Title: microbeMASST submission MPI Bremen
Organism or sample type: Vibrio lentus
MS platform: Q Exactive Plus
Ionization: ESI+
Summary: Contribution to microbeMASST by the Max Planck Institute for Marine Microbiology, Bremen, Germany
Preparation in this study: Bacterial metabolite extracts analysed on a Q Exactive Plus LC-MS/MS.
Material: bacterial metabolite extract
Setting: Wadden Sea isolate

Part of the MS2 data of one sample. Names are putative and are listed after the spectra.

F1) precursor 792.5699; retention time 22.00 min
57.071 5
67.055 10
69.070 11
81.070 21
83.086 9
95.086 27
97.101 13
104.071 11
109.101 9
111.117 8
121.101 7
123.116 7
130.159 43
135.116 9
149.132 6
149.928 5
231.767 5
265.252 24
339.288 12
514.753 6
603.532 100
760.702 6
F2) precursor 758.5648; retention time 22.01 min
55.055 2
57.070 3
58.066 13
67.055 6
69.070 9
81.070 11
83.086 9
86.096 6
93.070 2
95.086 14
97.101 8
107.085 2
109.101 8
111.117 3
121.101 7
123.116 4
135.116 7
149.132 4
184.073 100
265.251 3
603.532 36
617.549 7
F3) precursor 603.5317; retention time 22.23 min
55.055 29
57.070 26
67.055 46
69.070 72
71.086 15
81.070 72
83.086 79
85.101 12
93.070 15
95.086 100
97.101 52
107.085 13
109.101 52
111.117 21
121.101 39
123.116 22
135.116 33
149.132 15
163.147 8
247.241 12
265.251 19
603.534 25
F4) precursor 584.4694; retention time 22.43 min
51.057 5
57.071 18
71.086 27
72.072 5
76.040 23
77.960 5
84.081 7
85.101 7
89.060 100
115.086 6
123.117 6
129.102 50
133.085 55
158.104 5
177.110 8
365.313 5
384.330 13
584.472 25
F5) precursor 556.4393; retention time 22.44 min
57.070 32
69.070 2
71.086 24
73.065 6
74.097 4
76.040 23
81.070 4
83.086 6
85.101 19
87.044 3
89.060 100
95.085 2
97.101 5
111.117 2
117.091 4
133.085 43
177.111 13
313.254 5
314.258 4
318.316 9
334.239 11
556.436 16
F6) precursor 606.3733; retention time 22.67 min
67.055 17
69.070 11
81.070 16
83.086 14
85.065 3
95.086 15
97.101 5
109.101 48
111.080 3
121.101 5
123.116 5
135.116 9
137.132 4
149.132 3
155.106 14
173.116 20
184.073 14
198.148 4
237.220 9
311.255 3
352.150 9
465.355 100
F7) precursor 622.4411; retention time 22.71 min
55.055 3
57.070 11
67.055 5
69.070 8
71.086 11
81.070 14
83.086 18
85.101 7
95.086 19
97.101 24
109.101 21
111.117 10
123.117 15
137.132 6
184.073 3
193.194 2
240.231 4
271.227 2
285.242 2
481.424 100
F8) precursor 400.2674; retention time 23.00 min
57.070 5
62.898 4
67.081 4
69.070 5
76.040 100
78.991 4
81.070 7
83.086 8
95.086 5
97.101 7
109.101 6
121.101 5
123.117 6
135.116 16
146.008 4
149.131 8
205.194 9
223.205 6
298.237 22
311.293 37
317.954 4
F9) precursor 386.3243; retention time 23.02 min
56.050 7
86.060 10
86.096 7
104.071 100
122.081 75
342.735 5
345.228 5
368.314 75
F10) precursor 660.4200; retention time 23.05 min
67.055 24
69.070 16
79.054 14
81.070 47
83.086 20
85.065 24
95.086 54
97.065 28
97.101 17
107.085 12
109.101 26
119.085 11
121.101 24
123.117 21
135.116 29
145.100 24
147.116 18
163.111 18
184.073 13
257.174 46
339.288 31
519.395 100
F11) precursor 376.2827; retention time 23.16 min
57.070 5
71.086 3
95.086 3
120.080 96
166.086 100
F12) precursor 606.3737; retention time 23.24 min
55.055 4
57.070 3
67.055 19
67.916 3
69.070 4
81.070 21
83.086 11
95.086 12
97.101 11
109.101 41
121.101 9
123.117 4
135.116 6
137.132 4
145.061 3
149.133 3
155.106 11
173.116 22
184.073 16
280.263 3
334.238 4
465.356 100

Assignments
F1 (792.5699): Composition C42H83NO10P+; not identified further. Class: Glycerophospholipids. Confidence 0.98.
Assigned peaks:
  57.071 C4H9+
  67.055 C5H7+
  69.070 C5H9+
  81.070 C6H9+
  83.086 C6H11+
  95.086 C7H11+
  97.101 C7H13+
  109.101 C8H13+
  111.117 C8H15+
  121.101 C9H13+
  123.116 C9H15+
  135.116 C10H15+
  149.132 C11H17+
  265.252 C18H33O+
  339.288 C21H39O3+
  603.532 C39H71O4+
F2 (758.5648): Composition C42H81NO8P+; not identified further. Class: Glycerophospholipids.
Assigned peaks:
  58.066 C3H8N+
  67.055 C5H7+
  69.070 C5H9+
  81.070 C6H9+
  83.086 C6H11+
  86.096 C5H12N+
  95.086 C7H11+
  97.101 C7H13+
  109.101 C8H13+
  121.101 C9H13+
  135.116 C10H15+
  184.073 C5H15NO4P+
  603.532 C39H71O4+
  617.549 C40H73O4+
F3 (603.5317): Composition C39H71O4+; not identified further. Class: Glycerolipids. Confidence 1.00.
Assigned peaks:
  55.055 C4H7+
  57.070 C4H9+
  67.055 C5H7+
  69.070 C5H9+
  71.086 C5H11+
  81.070 C6H9+
  83.086 C6H11+
  85.101 C6H13+
  93.070 C7H9+
  95.086 C7H11+
  97.101 C7H13+
  107.085 C8H11+
  109.101 C8H13+
  111.117 C8H15+
  121.101 C9H13+
  123.116 C9H15+
  135.116 C10H15+
  149.132 C11H17+
  163.147 C12H19+
  247.241 C18H31+
  265.251 C18H33O+
  603.534 C39H71O4+ precursor
F4 (584.4694): Composition C30H66NO9+; not identified further. Class: Organooxygen compounds.
Assigned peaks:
  57.071 C4H9+
  71.086 C5H11+
  85.101 C6H13+
  89.060 C4H9O2+
  123.117 C9H15+
  133.085 C6H13O3+
  584.472 C30H66NO9+ precursor
F5 (556.4393): Composition C28H62NO9+; not identified further. Class: Organooxygen compounds. Confidence 1.00.
Assigned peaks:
  57.070 C4H9+
  71.086 C5H11+
  73.065 C4H9O+
  81.070 C6H9+
  83.086 C6H11+
  85.101 C6H13+
  89.060 C4H9O2+
  97.101 C7H13+
  117.091 C6H13O2+
  133.085 C6H13O3+
  177.111 C8H17O4+
  556.436 C28H62NO9+ precursor
F6 (606.3733): Composition C30H57NO9P+; not identified further. Class: Glycerophospholipids.
Assigned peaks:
  67.055 C5H7+
  69.070 C5H9+
  81.070 C6H9+
  83.086 C6H11+
  95.086 C7H11+
  97.101 C7H13+
  109.101 C8H13+
  121.101 C9H13+
  123.116 C9H15+
  135.116 C10H15+
  137.132 C10H17+
  155.106 C9H15O2+
  173.116 C9H17O3+
  184.073 C5H15NO4P+
  198.148 C11H20NO2+
  237.220 C16H29O+
  465.355 C28H49O5+
F7 (622.4411): phosphatidylethanolamine; PE 27:0; C32H64NO8P; [M+H]+. Sum composition; the individual chains are not resolved.
Assigned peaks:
  57.070 C4H9+
  67.055 C5H7+
  69.070 C5H9+
  71.086 C5H11+
  81.070 C6H9+
  83.086 C6H11+
  85.101 C6H13+
  95.086 C7H11+
  97.101 C7H13+
  109.101 C8H13+
  111.117 C8H15+
  123.117 C9H15+
  137.132 C10H17+
  481.424 C30H57O4+
F8 (400.2674): Ion C21H38NO6+, likely [M+H]+ of C21H37NO6; structure open. Class: Carboxylic acids and derivatives. Confidence 0.91.
Assigned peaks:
  57.070 C4H9+
  69.070 C5H9+
  76.040 C2H6NO2+
  81.070 C6H9+
  83.086 C6H11+
  95.086 C7H11+
  97.101 C7H13+
  109.101 C8H13+
  121.101 C9H13+
  123.117 C9H15+
  135.116 C10H15+
  149.131 C11H17+
  223.205 C15H27O+
  298.237 C17H32NO3+
F9 (386.3243): Composition C22H44NO4+; not identified further. Class: Fatty Acyls. Confidence 1.00.
Assigned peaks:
  56.050 C3H6N+
  86.060 C4H8NO+
  86.096 C5H12N+
  104.071 C4H10NO2+
  122.081 C4H12NO3+
  368.314 C22H42NO3+
F10 (660.4200): Composition C36H63KNO7+; not identified further. This ion alone may not settle the call.
Assigned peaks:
  67.055 C5H7+
  69.070 C5H9+
  79.054 C6H7+
  81.070 C6H9+
  83.086 C6H11+
  85.065 C5H9O+
  95.086 C7H11+
  97.065 C6H9O+
  97.101 C7H13+
  107.085 C8H11+
  109.101 C8H13+
  119.085 C9H11+
  121.101 C9H13+
  123.117 C9H15+
  135.116 C10H15+
  145.100 C11H13+
  147.116 C11H15+
  163.111 C11H15O+
  184.073 C7H15KNO2+
  257.174 C14H25O4+
  339.288 C21H39O3+
  519.395 C34H56KO+
F11 (376.2827): C23H37NO3, seen as [M+H]+. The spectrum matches N-Tetradecanoylphenylalanine, OC(=O)C(Cc1ccccc1)NC(=O)CCCCCCCCCCCCC (MSI level 2). Chain isomers are possible.
Assigned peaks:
  57.070 C4H9+
  71.086 C5H11+
  95.086 C7H11+
  120.080 C8H10N+
  166.086 C9H12NO2+
F12 (606.3737): Composition C30H57NO9P+; not identified further. Class: Glycerophospholipids.
Assigned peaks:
  55.055 C4H7+
  67.055 C5H7+
  69.070 C5H9+
  81.070 C6H9+
  83.086 C6H11+
  95.086 C7H11+
  97.101 C7H13+
  109.101 C8H13+
  121.101 C9H13+
  123.117 C9H15+
  135.116 C10H15+
  137.132 C10H17+
  155.106 C9H15O2+
  173.116 C9H17O3+
  184.073 C5H15NO4P+
  465.356 C28H49O5+
